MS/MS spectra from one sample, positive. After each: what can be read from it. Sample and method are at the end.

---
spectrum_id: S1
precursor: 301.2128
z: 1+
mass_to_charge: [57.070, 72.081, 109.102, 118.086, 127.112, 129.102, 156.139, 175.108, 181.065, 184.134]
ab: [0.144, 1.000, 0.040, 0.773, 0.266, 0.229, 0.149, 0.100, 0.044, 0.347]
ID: Ion C15H29N2O4+, likely [M+H]+ of C15H28N2O4; structure open. Likely class: Carboxylic acids and derivatives. Estimated probability 0.99. Observed at 3.9 min.
Fragment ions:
- 57.070 = C4H9+
- 72.081 = C4H10N+
- 109.102 = C8H13+
- 118.086 = C5H12NO2+
- 127.112 = C8H15O+
- 129.102 = C6H13N2O+
- 156.139 = C9H18NO+
- 175.108 = C7H15N2O3+
- 184.134 = C10H18NO2+
Chance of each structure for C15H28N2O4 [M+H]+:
- CCCCCCCC(=O)NCC(=O)NC(C(=O)O)C(C)C (in silico): 20%
- something else: 80%

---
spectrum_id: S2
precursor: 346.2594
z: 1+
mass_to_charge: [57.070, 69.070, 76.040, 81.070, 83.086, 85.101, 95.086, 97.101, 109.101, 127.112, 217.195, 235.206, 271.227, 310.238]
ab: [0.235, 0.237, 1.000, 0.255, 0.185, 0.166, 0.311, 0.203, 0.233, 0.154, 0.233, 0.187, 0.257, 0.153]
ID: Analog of 3-hydroxyhexadecanoyl glycine (CCCCCCCCCCCCCC(O)CC(=O)NCC(=O)O); mass difference +15.9949, +O. Formula C18H35NO5, [M+H]+. The formula is firmer than the structure. Observed at 4.0 min.
Fragment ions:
- 57.070 = C4H9+
- 69.070 = C5H9+
- 76.040 = C2H6NO2+
- 81.070 = C6H9+
- 83.086 = C6H11+
- 85.101 = C6H13+
- 95.086 = C7H11+
- 97.101 = C7H13+
- 109.101 = C8H13+
- 127.112 = C8H15O+
- 235.206 = C16H27O+

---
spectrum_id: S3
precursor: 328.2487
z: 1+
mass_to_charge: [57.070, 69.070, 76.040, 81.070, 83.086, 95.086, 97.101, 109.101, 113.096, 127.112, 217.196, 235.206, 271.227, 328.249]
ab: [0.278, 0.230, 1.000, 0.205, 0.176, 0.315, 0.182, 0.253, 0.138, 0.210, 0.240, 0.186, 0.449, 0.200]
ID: Level 3: related to the [M+H-H2O]+ ion of 3-hydroxytetradecanoyl glycine, CCCCCCCCCCCC(O)CC(=O)NCC(=O)O, with +C2H4O (+44.0262 Da). That gives C18H34NO4+. Treat the relationship as a lead only. Observed at 4.0 min.
Fragment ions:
- 57.070 = C4H9+
- 69.070 = C5H9+
- 76.040 = C2H6NO2+
- 81.070 = C6H9+
- 83.086 = C6H11+
- 95.086 = C7H11+
- 97.101 = C7H13+
- 109.101 = C8H13+
- 113.096 = C7H13O+
- 127.112 = C8H15O+
- 235.206 = C16H27O+
- 328.249 = precursor

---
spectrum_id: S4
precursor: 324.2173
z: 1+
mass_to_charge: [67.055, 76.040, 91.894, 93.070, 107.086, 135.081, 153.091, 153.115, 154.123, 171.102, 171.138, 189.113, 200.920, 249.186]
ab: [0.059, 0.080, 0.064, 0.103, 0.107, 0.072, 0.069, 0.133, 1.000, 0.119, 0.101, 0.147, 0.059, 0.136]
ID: The ion is C18H30NO4+. Estimated probability 1.00. Observed at 4.1 min.
Fragment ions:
- 67.055 = C5H7+
- 76.040 = C2H6NO2+
- 93.070 = C7H9+
- 107.086 = C8H11+
- 135.081 = C9H11O+
- 153.091 = C9H13O2+
- 154.123 = C9H16NO+
- 171.102 = C9H15O3+
- 171.138 = C10H19O2+
- 189.113 = C9H17O4+
- 249.186 = C16H25O2+

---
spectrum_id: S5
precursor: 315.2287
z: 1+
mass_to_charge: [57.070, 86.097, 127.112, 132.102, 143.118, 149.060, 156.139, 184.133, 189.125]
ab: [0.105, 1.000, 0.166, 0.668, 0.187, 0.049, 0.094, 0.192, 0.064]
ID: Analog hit: Leu-C7:0 | CCCCCCC(=O)NC(CC(C)C)C(=O)O | [M+H]+ | delta +71.0371 | +C3H5NO. Ion C16H31N2O4+, neutral C16H30N2O4. Treat the relationship as a lead only. Observed at 4.1 min.
Fragment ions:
- 57.070 = C4H9+
- 86.097 = C5H12N+
- 132.102 = C6H14NO2+
- 156.139 = C9H18NO+
- 184.133 = C10H18NO2+

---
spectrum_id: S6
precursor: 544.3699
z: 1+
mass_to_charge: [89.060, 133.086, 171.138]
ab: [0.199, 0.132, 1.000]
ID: Ion C25H54NO11+, likely [M+NH4]+ of C25H50O11; structure open. Likely class: Glycerolipids. Estimated probability 0.99. Observed at 4.2 min.
Fragment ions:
- 89.060 = C4H9O2+
- 133.086 = C6H13O3+
- 171.138 = C10H19O2+
Chance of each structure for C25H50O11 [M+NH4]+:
- CCCCCCCC(=O)OCCOCCOCCOCC(O)COCCOCCOCCOCCO (in silico): 14%
- CCCCCCCC(=O)OCCOCC(O)COCCOCCOCCOCCOCCOCCO (in silico): 4%
- CCCCCCCC(=O)OCCOCCOCCOCCOCC(O)COCCOCCOCCO (in silico): 3%
- something else: 79%

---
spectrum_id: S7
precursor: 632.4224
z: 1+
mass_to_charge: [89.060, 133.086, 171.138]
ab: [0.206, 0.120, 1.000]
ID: Ion C29H62NO13+, likely [M+NH4]+ of C29H58O13; structure open. Likely class: Glycerolipids. Estimated probability 0.99. Observed at 4.2 min.
Fragment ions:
- 89.060 = C4H9O2+
- 133.086 = C6H13O3+
- 171.138 = C10H19O2+
Chance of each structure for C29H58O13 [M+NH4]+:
- CCCCCCCC(=O)OCCOCCOCCOCCOCCOCC(O)COCCOCCOCCOCCO (in silico): 9%
- CCCCCCCC(=O)OCCOCCOCCOCCOCCOCCOCCOCCOCCOCC(O)CO (in silico): 6%
- something else: 85%

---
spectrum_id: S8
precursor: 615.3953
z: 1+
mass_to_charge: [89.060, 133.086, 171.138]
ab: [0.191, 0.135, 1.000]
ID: The ion is C29H59O13+. This ion alone may not settle the call. Estimated probability 0.97. Observed at 4.2 min.
Fragment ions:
- 89.060 = C4H9O2+
- 133.086 = C6H13O3+
- 171.138 = C10H19O2+

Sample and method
Organism or sample type: Homo sapiens
Instrument: Q Exactive
Study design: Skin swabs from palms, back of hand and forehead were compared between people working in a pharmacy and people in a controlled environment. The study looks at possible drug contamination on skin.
This injection: material: skin swab
Project: Pharm vs Control Skin study
Tags: Skin, Metabolomics, Drugs
MassIVE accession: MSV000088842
